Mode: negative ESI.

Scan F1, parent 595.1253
595.125 : 100% [C33H23O11- (precursor)]
563.098 : 15% [C32H19O10- (loss of CH4O)]
549.082 : 13% [C31H17O10- (loss of C2H6O)]
548.075 : 15% [C31H16O10-•]
547.071 : 8%
519.073 : 6%
404.054 : 48% [C22H12O8-•]
403.046 : 4%
389.030 : 4%
165.019 : 14% [C8H5O4-]
Result: C33H23O11-; most likely C33H24O11 as [M-H]-. No structure assigned. Class: Flavonoids. Collision energy 27.5.

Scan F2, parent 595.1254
595.125 : 100% [C33H23O11- (precursor)]
563.100 : 16% [C32H19O10- (loss of CH4O)]
548.074 : 15% [C31H16O10-•]
533.051 : 18%
519.072 : 3%
431.043 : 5%
419.078 : 16% [C23H15O8-]
404.054 : 38% [C22H12O8-•]
165.991 : 7%
59.014 : 3% [C2H3O2-]
Result: C33H23O11-; most likely C33H24O11 as [M-H]-. No structure assigned. Collision energy 27.5.
Possible structures for C33H24O11 [M-H]- (probability): COc1ccc(-c2cc(=O)c3c(O)cc(O)c(-c4cc(-c5cc(=O)c6c(O)c(O)c(OC)cc6o5)ccc4OC)c3o2)cc1 (in silico) (13%) | COc1ccc(-c2cc(=O)c3c(O)cc(OC)c(-c4cc(-c5cc(=O)c6c(O)c(O)c(OC)cc6o5)ccc4O)c3o2)cc1 (in silico) (7%) | not listed (80%)

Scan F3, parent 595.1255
595.126 : 72% [C33H23O11- (precursor)]
563.102 : 2%
431.041 : 8%
419.077 : 5% [C23H15O8-]
404.054 : 100% [C22H12O8-•]
389.031 : 5%
360.064 : 5%
Result: C33H23O11-; most likely C33H24O11 as [M-H]-. No structure assigned. Class: Flavonoids. Collision energy 27.5.

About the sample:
Study organism: Taxus wallichiana var. chinensis
Mass spectrometer: Q Exactive
Study: Reference metabolome of Taxus wallichiana var. chinensis, several tissues, redundant spectra removed
